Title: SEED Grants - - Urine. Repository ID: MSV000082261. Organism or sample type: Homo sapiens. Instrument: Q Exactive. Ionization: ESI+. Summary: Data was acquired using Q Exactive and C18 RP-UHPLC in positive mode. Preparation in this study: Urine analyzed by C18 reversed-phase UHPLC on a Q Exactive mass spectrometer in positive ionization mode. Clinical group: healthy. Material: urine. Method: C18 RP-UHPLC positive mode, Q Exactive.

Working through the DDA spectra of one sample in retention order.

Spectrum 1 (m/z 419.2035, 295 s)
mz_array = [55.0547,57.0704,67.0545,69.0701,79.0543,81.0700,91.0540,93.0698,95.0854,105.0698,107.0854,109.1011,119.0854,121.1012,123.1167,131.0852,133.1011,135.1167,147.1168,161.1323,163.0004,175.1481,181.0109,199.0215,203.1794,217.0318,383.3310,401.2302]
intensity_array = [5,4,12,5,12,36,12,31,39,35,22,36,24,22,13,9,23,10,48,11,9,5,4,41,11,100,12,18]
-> Ion C21H32NaO7+, likely [M+Na]+ of C21H32O7; structure open.
Peak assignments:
217.0318 = C6H10NaO7+
203.1794 = C15H23+
199.0215 = C6H8NaO6+
181.0109 = C6H6NaO5+
175.1481 = C13H19+
163.0004 = C6H4NaO4+
161.1323 = C12H17+
147.1168 = C11H15+
135.1167 = C10H15+
133.1011 = C10H13+
131.0852 = C10H11+
123.1167 = C9H15+
121.1012 = C9H13+
119.0854 = C9H11+
109.1011 = C8H13+
107.0854 = C8H11+
105.0698 = C8H9+
95.0854 = C7H11+
93.0698 = C7H9+
91.0540 = C7H7+
81.0700 = C6H9+
79.0543 = C6H7+
69.0701 = C5H9+
67.0545 = C5H7+
57.0704 = C4H9+
55.0547 = C4H7+

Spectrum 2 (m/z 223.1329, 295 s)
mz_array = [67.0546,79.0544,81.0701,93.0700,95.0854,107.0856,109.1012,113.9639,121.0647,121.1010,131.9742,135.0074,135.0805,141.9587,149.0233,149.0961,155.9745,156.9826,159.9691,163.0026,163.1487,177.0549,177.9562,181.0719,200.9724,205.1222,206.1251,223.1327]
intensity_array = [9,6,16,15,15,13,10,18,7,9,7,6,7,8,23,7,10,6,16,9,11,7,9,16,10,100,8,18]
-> The ion is C13H19O3+.
Peak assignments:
223.1327 = precursor
205.1222 = C13H17O2+ (loss of H2O)
149.0961 = C10H13O+ (loss of C3H6O2)
135.0805 = C9H11O+ (loss of C4H8O2)
121.1010 = C9H13+
121.0647 = C8H9O+
109.1012 = C8H13+
107.0856 = C8H11+
95.0854 = C7H11+
93.0700 = C7H9+
81.0701 = C6H9+
79.0544 = C6H7+
67.0546 = C5H7+

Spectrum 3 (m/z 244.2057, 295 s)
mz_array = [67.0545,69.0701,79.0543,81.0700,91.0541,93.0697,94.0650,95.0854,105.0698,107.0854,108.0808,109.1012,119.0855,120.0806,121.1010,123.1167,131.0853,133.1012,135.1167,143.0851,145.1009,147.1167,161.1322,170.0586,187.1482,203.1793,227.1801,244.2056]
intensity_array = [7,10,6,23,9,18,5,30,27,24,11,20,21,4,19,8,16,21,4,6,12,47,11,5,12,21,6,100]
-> The ion is C17H26N+.
Peak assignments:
244.2056 = precursor
227.1801 = C17H23+ (loss of NH3)
203.1793 = C15H23+ (loss of C2H3N)
187.1482 = C14H19+ (loss of C3H7N)
161.1322 = C12H17+ (loss of C5H9N)
147.1167 = C11H15+ (loss of C6H11N)
145.1009 = C11H13+ (loss of C6H13N)
143.0851 = C11H11+
135.1167 = C10H15+
133.1012 = C10H13+
131.0853 = C10H11+
123.1167 = C9H15+
121.1010 = C9H13+
120.0806 = C8H10N+
119.0855 = C9H11+
109.1012 = C8H13+
108.0808 = C7H10N+
107.0854 = C8H11+
105.0698 = C8H9+
95.0854 = C7H11+
94.0650 = C6H8N+
93.0697 = C7H9+
91.0541 = C7H7+
81.0700 = C6H9+
79.0543 = C6H7+
69.0701 = C5H9+
67.0545 = C5H7+

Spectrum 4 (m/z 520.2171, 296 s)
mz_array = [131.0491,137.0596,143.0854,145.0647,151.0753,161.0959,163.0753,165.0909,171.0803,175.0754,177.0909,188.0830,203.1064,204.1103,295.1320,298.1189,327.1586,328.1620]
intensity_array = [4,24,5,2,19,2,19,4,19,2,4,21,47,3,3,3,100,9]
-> Ion C26H34NO10+, likely [M+NH4]+ of C26H30O10; structure open.
Peak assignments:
327.1586 = C20H23O4+
203.1064 = C13H15O2+
188.0830 = C12H12O2+•
177.0909 = C11H13O2+
171.0803 = C12H11O+
163.0753 = C10H11O2+
151.0753 = C9H11O2+
143.0854 = C11H11+
137.0596 = C8H9O2+
131.0491 = C9H7O+

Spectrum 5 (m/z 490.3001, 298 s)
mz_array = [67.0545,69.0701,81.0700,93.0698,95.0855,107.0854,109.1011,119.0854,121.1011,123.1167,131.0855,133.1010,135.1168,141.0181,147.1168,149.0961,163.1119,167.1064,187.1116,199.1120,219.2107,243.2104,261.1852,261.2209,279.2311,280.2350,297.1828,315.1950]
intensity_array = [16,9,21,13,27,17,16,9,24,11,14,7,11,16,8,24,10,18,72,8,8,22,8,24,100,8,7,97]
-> Ion C24H44NO9+, likely [M+NH4]+ of C24H40O9; structure open.
Peak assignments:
279.2311 = C18H31O2+
261.2209 = C18H29O+
261.1852 = C17H25O2+
243.2104 = C18H27+
219.2107 = C16H27+
199.1120 = C14H15O+
187.1116 = C13H15O+
167.1064 = C10H15O2+
163.1119 = C11H15O+
149.0961 = C10H13O+
147.1168 = C11H15+
141.0181 = C6H5O4+
135.1168 = C10H15+
133.1010 = C10H13+
131.0855 = C10H11+
123.1167 = C9H15+
121.1011 = C9H13+
119.0854 = C9H11+
109.1011 = C8H13+
107.0854 = C8H11+
95.0855 = C7H11+
93.0698 = C7H9+
81.0700 = C6H9+
69.0701 = C5H9+
67.0545 = C5H7+

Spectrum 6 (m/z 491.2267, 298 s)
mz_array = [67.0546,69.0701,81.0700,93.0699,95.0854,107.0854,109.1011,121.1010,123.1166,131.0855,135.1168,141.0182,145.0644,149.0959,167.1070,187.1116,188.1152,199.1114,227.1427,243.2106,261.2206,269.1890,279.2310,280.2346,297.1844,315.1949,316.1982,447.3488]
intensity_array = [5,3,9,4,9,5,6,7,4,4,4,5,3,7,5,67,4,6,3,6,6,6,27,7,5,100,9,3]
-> Ion C26H35O9+, likely [M+H]+ of C26H34O9; structure open.
Peak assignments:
315.1949 = C20H27O3+
297.1844 = C20H25O2+
279.2310 = C18H31O2+
269.1890 = C19H25O+
261.2206 = C18H29O+
243.2106 = C18H27+
199.1114 = C14H15O+
187.1116 = C13H15O+
167.1070 = C10H15O2+
149.0959 = C10H13O+
141.0182 = C6H5O4+
135.1168 = C10H15+
131.0855 = C10H11+
121.1010 = C9H13+
109.1011 = C8H13+
107.0854 = C8H11+
95.0854 = C7H11+
93.0699 = C7H9+
81.0700 = C6H9+
67.0546 = C5H7+
Ranked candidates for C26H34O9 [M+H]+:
CC(C)c1ccc2c(c1)C(=O)CC1C(C)(C(=O)OC3OC(C(=O)O)C(O)C(O)C3O)CCCC21C (in silico) (19%)
none of these (81%)

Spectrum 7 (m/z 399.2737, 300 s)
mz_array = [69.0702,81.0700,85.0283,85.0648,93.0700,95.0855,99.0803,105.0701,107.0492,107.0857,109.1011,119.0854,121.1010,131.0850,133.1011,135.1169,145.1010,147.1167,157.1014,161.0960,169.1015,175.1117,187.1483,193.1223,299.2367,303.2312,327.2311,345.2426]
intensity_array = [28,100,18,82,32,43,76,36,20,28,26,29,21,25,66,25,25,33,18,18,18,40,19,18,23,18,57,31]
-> Ion C22H39O6+, likely [M+H]+ of C22H38O6; structure open.
Peak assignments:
345.2426 = C22H33O3+ (loss of 3 H2O)
327.2311 = C22H31O2+ (loss of H8O4)
303.2312 = C20H31O2+ (loss of C2H8O4)
299.2367 = C21H31O+
193.1223 = C12H17O2+
187.1483 = C14H19+
175.1117 = C12H15O+
169.1015 = C13H13+
161.0960 = C11H13O+
157.1014 = C12H13+
147.1167 = C11H15+
145.1010 = C11H13+
135.1169 = C10H15+
133.1011 = C10H13+
131.0850 = C10H11+
121.1010 = C9H13+
119.0854 = C9H11+
109.1011 = C8H13+
107.0857 = C8H11+
107.0492 = C7H7O+
105.0701 = C8H9+
99.0803 = C6H11O+
95.0855 = C7H11+
93.0700 = C7H9+
85.0648 = C5H9O+
85.0283 = C4H5O2+
81.0700 = C6H9+
69.0702 = C5H9+

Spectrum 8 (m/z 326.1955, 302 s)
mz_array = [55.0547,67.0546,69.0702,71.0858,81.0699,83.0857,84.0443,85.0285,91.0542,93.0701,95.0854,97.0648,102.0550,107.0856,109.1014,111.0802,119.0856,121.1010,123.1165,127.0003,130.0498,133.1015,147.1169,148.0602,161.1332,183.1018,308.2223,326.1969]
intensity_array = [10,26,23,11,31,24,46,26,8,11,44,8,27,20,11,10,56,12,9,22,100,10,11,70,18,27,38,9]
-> Ion C17H28NO5+, likely [M+H]+ of C17H27NO5; structure open.
Peak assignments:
326.1969 = precursor
183.1018 = C10H15O3+
161.1332 = C12H17+
148.0602 = C5H10NO4+
147.1169 = C11H15+
133.1015 = C10H13+
130.0498 = C5H8NO3+
123.1165 = C9H15+
121.1010 = C9H13+
119.0856 = C9H11+
111.0802 = C7H11O+
109.1014 = C8H13+
107.0856 = C8H11+
102.0550 = C4H8NO2+
97.0648 = C6H9O+
95.0854 = C7H11+
93.0701 = C7H9+
91.0542 = C7H7+
85.0285 = C4H5O2+
84.0443 = C4H6NO+
83.0857 = C6H11+
81.0699 = C6H9+
71.0858 = C5H11+
69.0702 = C5H9+
67.0546 = C5H7+
55.0547 = C4H7+

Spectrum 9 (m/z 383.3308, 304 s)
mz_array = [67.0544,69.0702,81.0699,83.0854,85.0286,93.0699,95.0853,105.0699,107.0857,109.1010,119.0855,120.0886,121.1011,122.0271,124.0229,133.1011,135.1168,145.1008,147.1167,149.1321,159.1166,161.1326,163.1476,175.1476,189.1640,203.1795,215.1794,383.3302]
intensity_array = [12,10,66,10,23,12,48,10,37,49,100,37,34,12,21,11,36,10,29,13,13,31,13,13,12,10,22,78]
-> The ion is C27H43O+.
Peak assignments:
383.3302 = precursor
215.1794 = C16H23+
203.1795 = C15H23+
189.1640 = C14H21+
175.1476 = C13H19+
163.1476 = C12H19+
161.1326 = C12H17+
159.1166 = C12H15+
149.1321 = C11H17+
147.1167 = C11H15+
145.1008 = C11H13+
135.1168 = C10H15+
133.1011 = C10H13+
121.1011 = C9H13+
119.0855 = C9H11+
109.1010 = C8H13+
107.0857 = C8H11+
105.0699 = C8H9+
95.0853 = C7H11+
93.0699 = C7H9+
83.0854 = C6H11+
81.0699 = C6H9+
69.0702 = C5H9+
67.0544 = C5H7+

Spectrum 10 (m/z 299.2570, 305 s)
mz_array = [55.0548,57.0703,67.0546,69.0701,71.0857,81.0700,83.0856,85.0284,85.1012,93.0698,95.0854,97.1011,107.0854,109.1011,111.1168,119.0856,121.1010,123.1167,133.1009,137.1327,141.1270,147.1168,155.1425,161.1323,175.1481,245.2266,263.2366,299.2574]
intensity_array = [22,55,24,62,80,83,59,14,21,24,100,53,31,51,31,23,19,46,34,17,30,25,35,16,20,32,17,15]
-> The ion is C18H35O3+.
Peak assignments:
299.2574 = precursor
263.2366 = C18H31O+ (loss of 2 H2O)
245.2266 = C18H29+ (loss of 3 H2O)
161.1323 = C12H17+
155.1425 = C10H19O+
147.1168 = C11H15+
141.1270 = C9H17O+
137.1327 = C10H17+
133.1009 = C10H13+
123.1167 = C9H15+
121.1010 = C9H13+
119.0856 = C9H11+
111.1168 = C8H15+
109.1011 = C8H13+
107.0854 = C8H11+
97.1011 = C7H13+
95.0854 = C7H11+
93.0698 = C7H9+
85.1012 = C6H13+
85.0284 = C4H5O2+
83.0856 = C6H11+
81.0700 = C6H9+
71.0857 = C5H11+
69.0701 = C5H9+
67.0546 = C5H7+
57.0703 = C4H9+
55.0548 = C4H7+

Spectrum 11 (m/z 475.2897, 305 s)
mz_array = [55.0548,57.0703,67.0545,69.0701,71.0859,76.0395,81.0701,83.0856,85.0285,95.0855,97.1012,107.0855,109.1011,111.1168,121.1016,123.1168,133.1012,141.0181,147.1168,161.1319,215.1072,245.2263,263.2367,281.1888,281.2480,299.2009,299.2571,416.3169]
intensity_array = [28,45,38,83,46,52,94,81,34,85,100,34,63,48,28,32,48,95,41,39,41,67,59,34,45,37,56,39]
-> The ion is C24H43O9+.
Peak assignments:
299.2571 = C18H35O3+
281.2480 = C18H33O2+
263.2367 = C18H31O+
245.2263 = C18H29+
215.1072 = C14H15O2+
161.1319 = C12H17+
147.1168 = C11H15+
141.0181 = C6H5O4+
133.1012 = C10H13+
123.1168 = C9H15+
121.1016 = C9H13+
111.1168 = C8H15+
109.1011 = C8H13+
107.0855 = C8H11+
97.1012 = C7H13+
95.0855 = C7H11+
85.0285 = C4H5O2+
83.0856 = C6H11+
81.0701 = C6H9+
71.0859 = C5H11+
69.0701 = C5H9+
67.0545 = C5H7+
57.0703 = C4H9+
55.0548 = C4H7+

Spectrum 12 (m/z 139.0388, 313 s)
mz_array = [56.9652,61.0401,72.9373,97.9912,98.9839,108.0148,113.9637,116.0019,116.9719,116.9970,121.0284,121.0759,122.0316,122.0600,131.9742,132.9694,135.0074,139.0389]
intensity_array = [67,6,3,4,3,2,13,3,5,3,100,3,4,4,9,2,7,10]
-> Ion C7H7O3+, likely [M+H]+ of C7H6O3; structure open.
Peak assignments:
139.0389 = precursor
121.0284 = C7H5O2+ (loss of H2O)
Ranked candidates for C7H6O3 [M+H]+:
Salicylic acid, O=C(O)c1ccccc1O (18%)
4-(hydroxymethyl)cyclohexa-3,5-diene-1,2-dione, O=C1C=CC(CO)=CC1=O (4%)
2,3-Dihydroxybenzaldehyde, O=Cc1cccc(O)c1O (3%)
2-pyran-4-ylideneacetic acid, O=C(O)C=C1C=COC=C1 (3%)
none of these (72%)

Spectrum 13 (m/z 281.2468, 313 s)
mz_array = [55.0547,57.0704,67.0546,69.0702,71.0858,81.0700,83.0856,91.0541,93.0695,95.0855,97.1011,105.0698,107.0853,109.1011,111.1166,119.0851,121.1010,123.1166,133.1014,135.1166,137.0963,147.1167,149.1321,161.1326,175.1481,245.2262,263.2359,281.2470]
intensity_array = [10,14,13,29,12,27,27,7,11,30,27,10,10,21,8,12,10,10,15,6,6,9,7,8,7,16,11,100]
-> The ion is C18H33O2+. Class: Fatty Acyls.
Peak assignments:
281.2470 = precursor
263.2359 = C18H31O+ (loss of H2O)
245.2262 = C18H29+ (loss of 2 H2O)
149.1321 = C11H17+
147.1167 = C11H15+
137.0963 = C9H13O+
135.1166 = C10H15+
133.1014 = C10H13+
123.1166 = C9H15+
121.1010 = C9H13+
119.0851 = C9H11+
111.1166 = C8H15+
109.1011 = C8H13+
107.0853 = C8H11+
105.0698 = C8H9+
97.1011 = C7H13+
95.0855 = C7H11+
93.0695 = C7H9+
91.0541 = C7H7+
83.0856 = C6H11+
81.0700 = C6H9+
71.0858 = C5H11+
69.0702 = C5H9+
67.0546 = C5H7+
57.0704 = C4H9+
55.0547 = C4H7+

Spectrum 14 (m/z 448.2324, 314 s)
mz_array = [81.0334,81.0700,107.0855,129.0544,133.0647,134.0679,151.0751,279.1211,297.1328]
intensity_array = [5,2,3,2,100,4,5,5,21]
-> Ion C24H34NO7+, likely [M+NH4]+ of C24H30O7; structure open.
Peak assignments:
297.1328 = C15H21O6+
151.0751 = C9H11O2+
133.0647 = C9H9O+
81.0334 = C5H5O+

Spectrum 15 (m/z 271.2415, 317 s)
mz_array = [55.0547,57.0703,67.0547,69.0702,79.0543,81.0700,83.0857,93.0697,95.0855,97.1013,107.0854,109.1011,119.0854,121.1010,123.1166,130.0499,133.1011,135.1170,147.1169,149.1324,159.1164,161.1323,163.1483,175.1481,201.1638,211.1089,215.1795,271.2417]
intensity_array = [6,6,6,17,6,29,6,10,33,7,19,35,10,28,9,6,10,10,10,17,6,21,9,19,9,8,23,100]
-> The ion is C20H31+.
Peak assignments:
271.2417 = precursor
215.1795 = C16H23+ (loss of C4H8)
201.1638 = C15H21+ (loss of C5H10)
175.1481 = C13H19+ (loss of C7H12)
163.1483 = C12H19+
161.1323 = C12H17+
159.1164 = C12H15+
149.1324 = C11H17+
147.1169 = C11H15+
135.1170 = C10H15+
133.1011 = C10H13+
123.1166 = C9H15+
121.1010 = C9H13+
119.0854 = C9H11+
109.1011 = C8H13+
107.0854 = C8H11+
97.1013 = C7H13+
95.0855 = C7H11+
93.0697 = C7H9+
83.0857 = C6H11+
81.0700 = C6H9+
79.0543 = C6H7+
69.0702 = C5H9+
67.0547 = C5H7+
57.0703 = C4H9+
55.0547 = C4H7+

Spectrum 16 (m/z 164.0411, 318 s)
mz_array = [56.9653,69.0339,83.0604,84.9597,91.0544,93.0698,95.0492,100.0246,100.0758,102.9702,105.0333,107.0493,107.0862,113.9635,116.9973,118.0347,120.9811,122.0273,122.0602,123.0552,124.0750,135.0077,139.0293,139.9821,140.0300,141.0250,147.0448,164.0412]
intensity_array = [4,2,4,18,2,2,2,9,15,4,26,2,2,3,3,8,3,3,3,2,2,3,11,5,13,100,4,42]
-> Unknown.

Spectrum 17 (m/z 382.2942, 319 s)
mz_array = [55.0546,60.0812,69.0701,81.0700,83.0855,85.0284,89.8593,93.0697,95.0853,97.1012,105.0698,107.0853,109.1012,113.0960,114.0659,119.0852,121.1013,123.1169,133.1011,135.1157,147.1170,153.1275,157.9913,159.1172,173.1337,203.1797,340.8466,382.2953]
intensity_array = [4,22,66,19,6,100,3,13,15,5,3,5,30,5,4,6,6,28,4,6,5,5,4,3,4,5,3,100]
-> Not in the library, but it fragments like CAR 18:2 offset by -42.0470 = -C3H6. 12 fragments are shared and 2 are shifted. So [M+H]+ of C22H39NO4. The scaffold is a hypothesis.
Peak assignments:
382.2953 = precursor
203.1797 = C15H23+
147.1170 = C11H15+
123.1169 = C9H15+
121.1013 = C9H13+
119.0852 = C9H11+
109.1012 = C8H13+
105.0698 = C8H9+
97.1012 = C7H13+
95.0853 = C7H11+
85.0284 = C4H5O2+
83.0855 = C6H11+
81.0700 = C6H9+
69.0701 = C5H9+
60.0812 = C3H10N+
55.0546 = C4H7+

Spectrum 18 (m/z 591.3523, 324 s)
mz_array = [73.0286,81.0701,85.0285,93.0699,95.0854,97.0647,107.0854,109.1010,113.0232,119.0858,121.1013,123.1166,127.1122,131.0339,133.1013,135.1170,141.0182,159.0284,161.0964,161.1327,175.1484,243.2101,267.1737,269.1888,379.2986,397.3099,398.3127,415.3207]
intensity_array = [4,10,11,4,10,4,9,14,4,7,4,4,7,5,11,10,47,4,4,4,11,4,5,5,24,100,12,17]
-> Ion C33H51O9+, likely [M+H]+ of C33H50O9; structure open. Class: Steroids and steroid derivatives.
Peak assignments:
415.3207 = C27H43O3+
397.3099 = C27H41O2+
379.2986 = C27H39O+
269.1888 = C19H25O+
267.1737 = C19H23O+
243.2101 = C18H27+
175.1484 = C13H19+
161.1327 = C12H17+
161.0964 = C11H13O+
159.0284 = C6H7O5+
141.0182 = C6H5O4+
135.1170 = C10H15+
133.1013 = C10H13+
131.0339 = C5H7O4+
127.1122 = C8H15O+
119.0858 = C9H11+
113.0232 = C5H5O3+
109.1010 = C8H13+
107.0854 = C8H11+
97.0647 = C6H9O+
95.0854 = C7H11+
85.0285 = C4H5O2+
81.0701 = C6H9+
73.0286 = C3H5O2+

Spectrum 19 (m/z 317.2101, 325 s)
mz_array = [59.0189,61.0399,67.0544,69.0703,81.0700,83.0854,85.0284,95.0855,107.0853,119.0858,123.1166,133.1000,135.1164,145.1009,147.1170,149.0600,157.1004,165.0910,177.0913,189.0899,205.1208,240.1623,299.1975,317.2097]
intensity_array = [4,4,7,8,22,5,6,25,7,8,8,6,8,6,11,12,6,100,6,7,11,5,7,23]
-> The ion is C20H29O3+.
Peak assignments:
317.2097 = precursor
177.0913 = C11H13O2+
165.0910 = C10H13O2+
157.1004 = C12H13+
149.0600 = C9H9O2+
147.1170 = C11H15+
145.1009 = C11H13+
135.1164 = C10H15+
123.1166 = C9H15+
119.0858 = C9H11+
107.0853 = C8H11+
95.0855 = C7H11+
85.0284 = C4H5O2+
83.0854 = C6H11+
81.0700 = C6H9+
69.0703 = C5H9+
67.0544 = C5H7+

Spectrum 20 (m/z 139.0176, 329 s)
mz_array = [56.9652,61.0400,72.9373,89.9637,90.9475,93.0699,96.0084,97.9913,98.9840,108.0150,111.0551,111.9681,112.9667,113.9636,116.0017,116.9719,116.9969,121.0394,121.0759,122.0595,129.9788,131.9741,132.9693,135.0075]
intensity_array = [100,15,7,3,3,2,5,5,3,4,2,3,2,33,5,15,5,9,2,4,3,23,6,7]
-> No annotation.

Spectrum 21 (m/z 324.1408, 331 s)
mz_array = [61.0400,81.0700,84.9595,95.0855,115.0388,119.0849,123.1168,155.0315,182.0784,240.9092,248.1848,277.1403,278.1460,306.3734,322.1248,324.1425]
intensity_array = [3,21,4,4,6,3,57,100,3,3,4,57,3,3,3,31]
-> Ion C14H23NNaO6+, likely [M+Na]+ of C14H23NO6; structure open.
Peak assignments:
324.1425 = precursor
155.0315 = C5H8NaO4+
123.1168 = C9H15+
115.0388 = C5H7O3+
81.0700 = C6H9+

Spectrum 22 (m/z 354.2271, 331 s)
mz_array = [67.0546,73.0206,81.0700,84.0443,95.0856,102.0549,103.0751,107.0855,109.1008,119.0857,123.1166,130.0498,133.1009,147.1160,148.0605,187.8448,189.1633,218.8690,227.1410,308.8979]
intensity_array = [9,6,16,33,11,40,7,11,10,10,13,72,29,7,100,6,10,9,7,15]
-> Level 3: related to the [M+H-H2O]+ ion of 3-hydroxylauroyl glutamic acid, CCCCCCCCCC(O)CC(=O)NC(CCC(=O)O)C(=O)O, with +C2H2 (+26.0157 Da). 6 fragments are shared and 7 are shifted. Ion formula C19H32NO5+. Suggests C2H2 more (two carbons and a double bond). The link is tentative.
Peak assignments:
189.1633 = C14H21+
148.0605 = C5H10NO4+
147.1160 = C11H15+
133.1009 = C10H13+
130.0498 = C5H8NO3+
123.1166 = C9H15+
119.0857 = C9H11+
109.1008 = C8H13+
107.0855 = C8H11+
102.0549 = C4H8NO2+
95.0856 = C7H11+
84.0443 = C4H6NO+
81.0700 = C6H9+
67.0546 = C5H7+
